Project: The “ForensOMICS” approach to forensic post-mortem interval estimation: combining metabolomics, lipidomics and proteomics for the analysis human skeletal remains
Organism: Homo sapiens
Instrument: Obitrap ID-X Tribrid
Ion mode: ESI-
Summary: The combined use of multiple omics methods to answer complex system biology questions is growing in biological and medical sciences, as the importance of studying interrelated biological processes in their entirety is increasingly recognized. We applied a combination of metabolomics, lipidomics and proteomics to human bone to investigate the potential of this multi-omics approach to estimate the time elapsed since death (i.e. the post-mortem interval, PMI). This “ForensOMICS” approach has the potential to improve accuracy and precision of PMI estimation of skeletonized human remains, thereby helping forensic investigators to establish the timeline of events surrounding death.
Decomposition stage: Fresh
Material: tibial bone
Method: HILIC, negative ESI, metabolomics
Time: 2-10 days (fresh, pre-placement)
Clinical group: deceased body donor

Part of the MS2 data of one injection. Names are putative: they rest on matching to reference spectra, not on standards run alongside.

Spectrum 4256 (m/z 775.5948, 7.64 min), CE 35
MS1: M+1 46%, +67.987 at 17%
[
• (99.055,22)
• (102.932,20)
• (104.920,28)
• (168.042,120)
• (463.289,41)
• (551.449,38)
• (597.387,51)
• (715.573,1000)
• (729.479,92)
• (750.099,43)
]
Fragments are those of a sphingomyelin. Mass fits SM 36:1;O2, C41H83N2O6P, as [M+HCOO]-.
Peak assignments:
  715.573 C40H80N2O6P- (loss of C2H4O2)
  463.289 C22H44N2O6P-
  168.042 C4H11NO4P-

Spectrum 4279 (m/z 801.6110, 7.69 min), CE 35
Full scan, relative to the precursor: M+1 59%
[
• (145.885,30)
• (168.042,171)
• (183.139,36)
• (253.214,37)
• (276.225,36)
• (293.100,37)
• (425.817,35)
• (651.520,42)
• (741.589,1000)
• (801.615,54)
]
SM 38:2;O2, C43H85N2O6P, [M+HCOO]-; sphingomyelin by its class-specific fragments. Only the total of carbons and double bonds is known.
Peak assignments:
  801.615 precursor
  741.589 C42H82N2O6P- (loss of C2H4O2)
  168.042 C4H11NO4P-

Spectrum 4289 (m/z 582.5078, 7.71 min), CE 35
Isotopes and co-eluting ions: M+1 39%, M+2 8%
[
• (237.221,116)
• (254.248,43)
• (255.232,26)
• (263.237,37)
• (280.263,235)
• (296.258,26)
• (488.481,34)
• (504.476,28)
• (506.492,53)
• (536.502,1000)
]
The ion is C35H68NO5-. Likely class: Sphingolipids. Estimated probability 1.00.
Peak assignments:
  536.502 C34H66NO3- (loss of CH2O2)
  506.492 C33H64NO2- (loss of C2H4O3)
  280.263 C18H34NO-
  254.248 C16H32NO-
  237.221 C16H29O-

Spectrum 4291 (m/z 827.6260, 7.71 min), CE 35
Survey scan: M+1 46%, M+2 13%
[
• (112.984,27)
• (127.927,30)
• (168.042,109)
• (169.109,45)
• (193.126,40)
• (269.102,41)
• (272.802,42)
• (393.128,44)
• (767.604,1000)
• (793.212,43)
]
Fragments are those of a sphingomyelin. Mass fits SM 40:3;O2, C45H87N2O6P, as [M+HCOO]-.
Peak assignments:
  767.604 C44H84N2O6P- (loss of C2H4O2)
  168.042 C4H11NO4P-

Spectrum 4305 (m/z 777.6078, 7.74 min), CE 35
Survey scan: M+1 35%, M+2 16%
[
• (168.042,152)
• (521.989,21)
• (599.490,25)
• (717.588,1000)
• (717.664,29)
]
SM 36:0;O2, C41H85N2O6P, [M+HCOO]-; sphingomyelin by its class-specific fragments.
Peak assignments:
  717.588 C40H82N2O6P- (loss of C2H4O2)
  168.042 C4H11NO4P-

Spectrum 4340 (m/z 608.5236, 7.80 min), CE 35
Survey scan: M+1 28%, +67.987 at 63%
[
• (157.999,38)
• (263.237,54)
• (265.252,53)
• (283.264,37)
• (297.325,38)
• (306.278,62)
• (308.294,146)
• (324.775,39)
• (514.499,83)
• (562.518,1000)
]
The ion is C37H70NO5-. Estimated probability 1.00.
Peak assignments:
  562.518 C36H68NO3- (loss of CH2O2)
  514.499 C35H64NO- (loss of C2H6O4)
  308.294 C20H38NO-
  306.278 C20H36NO-
  265.252 C18H33O-
  263.237 C18H31O-

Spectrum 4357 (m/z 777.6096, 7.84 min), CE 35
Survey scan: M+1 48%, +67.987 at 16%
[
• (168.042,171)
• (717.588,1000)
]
[M+HCOO]- of SM 36:0;O2, C41H85N2O6P. Estimated probability 0.96.
Peak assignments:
  717.588 C40H82N2O6P- (loss of C2H4O2)
  168.042 C4H11NO4P-

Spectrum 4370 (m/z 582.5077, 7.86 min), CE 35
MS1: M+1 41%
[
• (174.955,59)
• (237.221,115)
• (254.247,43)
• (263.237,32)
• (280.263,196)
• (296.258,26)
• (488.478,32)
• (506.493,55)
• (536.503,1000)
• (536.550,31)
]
The ion is C35H68NO5-. Likely class: Sphingolipids. Estimated probability 1.00.
Peak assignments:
  536.503 C34H66NO3- (loss of CH2O2)
  506.493 C33H64NO2- (loss of C2H4O3)
  280.263 C18H34NO-
  254.247 C16H32NO-
  237.221 C16H29O-

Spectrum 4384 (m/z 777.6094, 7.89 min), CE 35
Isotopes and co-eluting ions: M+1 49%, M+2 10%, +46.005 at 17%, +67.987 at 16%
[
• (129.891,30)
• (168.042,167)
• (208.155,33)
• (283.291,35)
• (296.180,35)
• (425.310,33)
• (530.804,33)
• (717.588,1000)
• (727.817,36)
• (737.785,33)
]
[M+HCOO]- of SM 36:0;O2, C41H85N2O6P (rule-based lipid annotation).
Peak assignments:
  717.588 C40H82N2O6P- (loss of C2H4O2)
  168.042 C4H11NO4P-

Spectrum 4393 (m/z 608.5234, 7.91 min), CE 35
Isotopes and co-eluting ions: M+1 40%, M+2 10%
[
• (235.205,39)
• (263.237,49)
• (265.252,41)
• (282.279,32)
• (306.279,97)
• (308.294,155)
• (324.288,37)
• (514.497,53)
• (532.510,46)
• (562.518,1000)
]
The ion is C37H70NO5-. Estimated probability 1.00.
Peak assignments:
  562.518 C36H68NO3- (loss of CH2O2)
  532.510 C35H66NO2- (loss of C2H4O3)
  514.497 C35H64NO- (loss of C2H6O4)
  308.294 C20H38NO-
  306.279 C20H36NO-
  265.252 C18H33O-
  263.237 C18H31O-

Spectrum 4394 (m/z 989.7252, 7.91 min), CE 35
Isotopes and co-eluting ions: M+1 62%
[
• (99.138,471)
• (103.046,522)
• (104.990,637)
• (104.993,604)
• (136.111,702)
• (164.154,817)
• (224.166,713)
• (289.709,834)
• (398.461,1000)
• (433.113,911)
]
Unknown.

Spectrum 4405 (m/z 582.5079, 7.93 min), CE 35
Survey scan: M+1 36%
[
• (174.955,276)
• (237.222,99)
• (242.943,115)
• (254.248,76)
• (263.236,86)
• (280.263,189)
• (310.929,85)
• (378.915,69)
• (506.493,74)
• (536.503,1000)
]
The ion is C35H68NO5-. Likely class: Sphingolipids. Estimated probability 1.00.
Peak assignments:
  536.503 C34H66NO3- (loss of CH2O2)
  506.493 C33H64NO2- (loss of C2H4O3)
  280.263 C18H34NO-
  263.236 C18H31O-
  254.248 C16H32NO-
  237.222 C16H29O-

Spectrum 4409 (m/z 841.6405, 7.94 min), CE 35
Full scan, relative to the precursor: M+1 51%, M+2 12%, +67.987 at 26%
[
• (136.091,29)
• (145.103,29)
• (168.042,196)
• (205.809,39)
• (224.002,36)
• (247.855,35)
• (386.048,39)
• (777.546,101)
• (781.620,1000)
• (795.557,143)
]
The ion is C47H90N2O8P-. Estimated probability 0.99.
Peak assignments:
  781.620 C45H86N2O6P- (loss of C2H4O2)
  168.042 C4H11NO4P-

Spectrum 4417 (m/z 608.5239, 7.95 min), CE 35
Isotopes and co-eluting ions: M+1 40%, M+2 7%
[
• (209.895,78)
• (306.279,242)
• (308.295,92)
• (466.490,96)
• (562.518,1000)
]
The ion is C37H70NO5-. Estimated probability 0.95.
Peak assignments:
  562.518 C36H68NO3- (loss of CH2O2)
  308.295 C20H38NO-
  306.279 C20H36NO-

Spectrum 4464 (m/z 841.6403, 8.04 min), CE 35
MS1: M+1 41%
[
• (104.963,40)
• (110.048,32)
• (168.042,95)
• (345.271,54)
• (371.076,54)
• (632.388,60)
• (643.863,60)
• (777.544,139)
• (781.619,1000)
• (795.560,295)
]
The ion is C47H90N2O8P-. Estimated probability 0.99.
Peak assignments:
  781.619 C45H86N2O6P- (loss of C2H4O2)
  168.042 C4H11NO4P-

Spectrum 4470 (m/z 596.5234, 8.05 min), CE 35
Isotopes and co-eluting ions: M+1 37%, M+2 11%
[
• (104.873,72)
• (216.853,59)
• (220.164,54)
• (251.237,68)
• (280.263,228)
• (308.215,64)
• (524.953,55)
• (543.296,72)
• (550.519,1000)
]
The ion is C36H70NO5-. Likely class: Sphingolipids. Estimated probability 1.00.
Peak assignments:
  550.519 C35H68NO3- (loss of CH2O2)
  280.263 C18H34NO-
  251.237 C17H31O-

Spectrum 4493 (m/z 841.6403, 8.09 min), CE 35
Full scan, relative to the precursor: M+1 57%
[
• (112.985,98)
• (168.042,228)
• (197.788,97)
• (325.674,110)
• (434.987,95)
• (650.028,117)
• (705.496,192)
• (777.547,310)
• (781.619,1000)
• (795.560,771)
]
The ion is best explained as C47H90N2O8P-.
Peak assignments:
  781.619 C45H86N2O6P- (loss of C2H4O2)
  168.042 C4H11NO4P-

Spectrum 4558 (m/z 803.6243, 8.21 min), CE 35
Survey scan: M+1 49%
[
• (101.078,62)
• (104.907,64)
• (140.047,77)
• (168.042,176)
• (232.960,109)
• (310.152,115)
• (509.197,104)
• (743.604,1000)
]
sphingomyelin; SM 38:1;O2; C43H87N2O6P; [M+HCOO]-.
Peak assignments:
  743.604 C42H84N2O6P- (loss of C2H4O2)
  168.042 C4H11NO4P-
  140.047 C3H11NO3P-

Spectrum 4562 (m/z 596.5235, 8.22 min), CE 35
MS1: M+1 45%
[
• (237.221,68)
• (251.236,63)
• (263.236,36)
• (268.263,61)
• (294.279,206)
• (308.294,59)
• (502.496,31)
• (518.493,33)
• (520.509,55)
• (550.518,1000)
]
Level 3: C35H69NO3 | [M+HCOO]- | Cer 35:1;O2 or isomer. (ceramide).
Peak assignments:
  550.518 C35H68NO3- (loss of CH2O2)
  502.496 C34H64NO- (loss of C2H6O4)
  294.279 C19H36NO-
  268.263 C17H34NO-
  263.236 C18H31O-
  251.236 C17H31O-
  237.221 C16H29O-

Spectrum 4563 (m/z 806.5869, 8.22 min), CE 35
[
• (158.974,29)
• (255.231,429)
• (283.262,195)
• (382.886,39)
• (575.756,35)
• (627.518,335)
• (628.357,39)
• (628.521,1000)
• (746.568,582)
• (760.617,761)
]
[M+HCOO]- of PC 34:0, C42H84NO8P. Estimated probability 0.95.
Peak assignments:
  746.568 C41H81NO8P- (loss of C2H4O2)
  627.518 C37H71O7-
  283.262 C18H35O2-
  255.231 C16H31O2-
